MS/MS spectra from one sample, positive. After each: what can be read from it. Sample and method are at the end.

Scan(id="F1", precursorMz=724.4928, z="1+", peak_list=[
    (79.0544, 17, "C6H7+"),
    (81.0700, 25, "C6H9+"),
    (91.0543, 6, "C7H7+"),
    (93.0700, 34, "C7H9+"),
    (94.0735, 4),
    (95.0856, 20, "C7H11+"),
    (105.0702, 6, "C8H9+"),
    (107.0856, 16, "C8H11+"),
    (109.1015, 7, "C8H13+"),
    (119.0857, 6, "C9H11+"),
    (120.0889, 4),
    (121.1014, 19, "C9H13+"),
    (131.0857, 5, "C10H11+"),
    (133.1015, 5, "C10H13+"),
    (135.1166, 14, "C10H15+"),
    (136.1204, 5),
    (149.1330, 5, "C11H17+"),
    (169.0266, 13),
    (278.8983, 3),
    (596.4760, 100),
    (625.3548, 4),
    (662.5461, 7)
])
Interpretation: Ion formula C38H72NNaO8P+; adduct and structure open. This ion alone may not settle the call. Confidence 0.91. Eluted at 413 s.

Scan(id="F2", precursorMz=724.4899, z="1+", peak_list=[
    (79.0544, 19, "C6H7+"),
    (81.0702, 27, "C6H9+"),
    (91.0543, 6, "C7H7+"),
    (93.0701, 38, "C7H9+"),
    (95.0856, 27, "C7H11+"),
    (105.0700, 6, "C8H9+"),
    (107.0856, 24, "C8H11+"),
    (109.1013, 12, "C8H13+"),
    (119.0853, 5, "C9H11+"),
    (121.1013, 32, "C9H13+"),
    (131.0853, 5, "C10H11+"),
    (133.1009, 14, "C10H13+"),
    (135.1168, 17, "C10H15+"),
    (145.1012, 12, "C11H13+"),
    (149.1321, 5, "C11H17+"),
    (161.1320, 6, "C12H17+"),
    (261.2220, 12, "C18H29O+"),
    (317.2480, 5, "C21H33O2+"),
    (331.2624, 23),
    (595.3848, 5),
    (595.4743, 100, "C35H66NO4P+•"),
    (661.5364, 12)
])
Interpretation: Ion formula C38H72NNaO8P+; adduct and structure open. This ion alone may not settle the call. Confidence 0.97. Eluted at 418 s.

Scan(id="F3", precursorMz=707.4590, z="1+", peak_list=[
    (79.0545, 17, "C6H7+"),
    (81.0701, 24, "C6H9+"),
    (81.9303, 4),
    (83.0860, 6, "C6H11+"),
    (85.1010, 4, "C6H13+"),
    (93.0700, 18, "C7H9+"),
    (95.0854, 26, "C7H11+"),
    (107.0853, 5, "C8H11+"),
    (109.1012, 9, "C8H13+"),
    (121.1011, 7, "C9H13+"),
    (134.9818, 100, "CH5NaO4P+"),
    (135.0298, 4),
    (135.1167, 7, "C10H15+"),
    (149.1333, 4, "C11H17+"),
    (246.8792, 4),
    (451.2203, 5),
    (573.4860, 9, "C35H66NaO4+"),
    (578.5261, 29),
    (595.4713, 91),
    (685.0532, 5),
    (694.1839, 5),
    (707.4638, 24, "precursor")
])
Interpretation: Likely formula C38H69O8P ([M+Na]+, ion C38H69NaO8P+). Class: Glycerophospholipids. Confidence 0.93. Eluted at 410 s.
Chance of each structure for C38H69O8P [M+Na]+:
  CCC=CCC=CCC=CCCCCCCCC(=O)OC(COC(=O)CCCCCCCCCCCCCCC)COP(=O)(O)OC 30%
  CCC=CCC=CCC=CCCCCCCCC(=O)OCC(COP(=O)(O)OC)OC(=O)CCCCCCCCCCCCCCC (in silico) 4%
  CCCCC=CCC=CCCCCCCCC(=O)OC(COC(=O)CCCCCCCC=CCCCCCCC)COP(=O)(O)OC 3%
  other 63%

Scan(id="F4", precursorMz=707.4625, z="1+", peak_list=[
    (79.0547, 7, "C6H7+"),
    (81.0702, 16, "C6H9+"),
    (85.1010, 3),
    (93.0700, 11, "C7H9+"),
    (95.0858, 17, "C7H11+"),
    (107.0856, 4),
    (121.1013, 3),
    (125.0399, 3),
    (134.9819, 94, "CH5NaO4P+"),
    (135.1169, 5, "C10H15+"),
    (467.2255, 3),
    (573.4860, 15, "C35H66NaO4+"),
    (574.2706, 3),
    (578.5205, 13),
    (590.2991, 4),
    (595.4700, 100),
    (645.9459, 3),
    (707.4617, 18, "precursor")
])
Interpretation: Likely formula C38H69O8P ([M+Na]+, ion C38H69NaO8P+). Class: Glycerophospholipids. Confidence 0.94. Eluted at 417 s.
Chance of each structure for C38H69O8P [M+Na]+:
  CCC=CCC=CCC=CCCCCCCCC(=O)OC(COC(=O)CCCCCCCCCCCCCCC)COP(=O)(O)OC 30%
  CCC=CCC=CCC=CCCCCCCCC(=O)OCC(COP(=O)(O)OC)OC(=O)CCCCCCCCCCCCCCC (in silico) 4%
  CCCCC=CCC=CCCCCCCCC(=O)OC(COC(=O)CCCCCCCC=CCCCCCCC)COP(=O)(O)OC 3%
  other 63%

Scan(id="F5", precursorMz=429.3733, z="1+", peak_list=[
    (81.0702, 5, "C6H9+"),
    (85.1014, 6, "C6H13+"),
    (95.0853, 7, "C7H11+"),
    (149.0961, 9, "C10H13O+"),
    (163.1120, 20, "C11H15O+"),
    (165.0912, 100, "C10H13O2+"),
    (175.1119, 7, "C12H15O+"),
    (177.0908, 11, "C11H13O2+"),
    (191.1067, 8, "C12H15O2+"),
    (205.1224, 10, "C13H17O2+"),
    (219.1387, 5, "C14H19O2+"),
    (429.3730, 28, "precursor")
])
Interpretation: Ion formula C29H49O2+; adduct and structure open. Class: Prenol lipids. Confidence 0.98. Eluted at 423 s.

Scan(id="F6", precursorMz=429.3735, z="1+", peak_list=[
    (81.0701, 3),
    (85.1013, 3),
    (95.0858, 3),
    (97.1014, 2),
    (109.1016, 2),
    (149.0964, 11, "C10H13O+"),
    (163.1118, 18, "C11H15O+"),
    (165.0913, 100, "C10H13O2+"),
    (175.1120, 3),
    (177.0917, 9, "C11H13O2+"),
    (179.1070, 3),
    (187.1125, 2),
    (191.1065, 12, "C12H15O2+"),
    (201.1271, 3),
    (203.1425, 3),
    (205.1227, 9, "C13H17O2+"),
    (219.1383, 6, "C14H19O2+"),
    (233.1539, 4),
    (411.3655, 2),
    (429.3730, 29, "precursor")
])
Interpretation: Ion formula C29H49O2+; adduct and structure open. Class: Prenol lipids. Confidence 0.98. Eluted at 413 s.

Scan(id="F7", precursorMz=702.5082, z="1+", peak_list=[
    (79.0545, 8, "C6H7+"),
    (81.0701, 16, "C6H9+"),
    (83.0858, 6, "C6H11+"),
    (85.1015, 6, "C6H13+"),
    (91.0543, 4, "C7H7+"),
    (93.0701, 11, "C7H9+"),
    (95.0856, 19, "C7H11+"),
    (97.1014, 4),
    (105.0699, 4, "C8H9+"),
    (107.0857, 7, "C8H11+"),
    (109.1013, 10, "C8H13+"),
    (112.9998, 3),
    (119.0856, 4, "C9H11+"),
    (121.1012, 10, "C9H13+"),
    (123.1169, 4, "C9H15+"),
    (131.0857, 4),
    (133.1015, 3),
    (135.1170, 7, "C10H15+"),
    (169.0262, 9, "C4H10O5P+"),
    (261.2211, 4),
    (313.2746, 4),
    (573.4885, 100, "C37H65O4+")
])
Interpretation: Ion formula C38H73NO8P+; adduct and structure open. Class: Glycerophospholipids. Confidence 0.99. Eluted at 412 s.

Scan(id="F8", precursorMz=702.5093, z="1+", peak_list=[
    (79.0545, 9, "C6H7+"),
    (81.0702, 15, "C6H9+"),
    (83.0856, 7, "C6H11+"),
    (85.1014, 6, "C6H13+"),
    (91.0544, 4),
    (93.0700, 11, "C7H9+"),
    (95.0857, 18, "C7H11+"),
    (97.1013, 4),
    (105.0700, 2),
    (107.0857, 6, "C8H11+"),
    (109.1013, 9, "C8H13+"),
    (113.0002, 5, "CH6O4P+"),
    (121.1014, 8, "C9H13+"),
    (123.1169, 4),
    (135.1169, 6, "C10H15+"),
    (169.0263, 8, "C4H10O5P+"),
    (239.2377, 2),
    (313.2747, 4),
    (573.4886, 100, "C37H65O4+")
])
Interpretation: Ion formula C38H73NO8P+; adduct and structure open. Class: Glycerophospholipids. Confidence 0.99. Eluted at 418 s.

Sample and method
Species: Cucumis melo (melon)
Acquired on: Q Exactive
Sample: material: leaves; time: 5 days; treatment: Bacillus subtilis triple mutant alone
Data set: bacterized leaves
MassIVE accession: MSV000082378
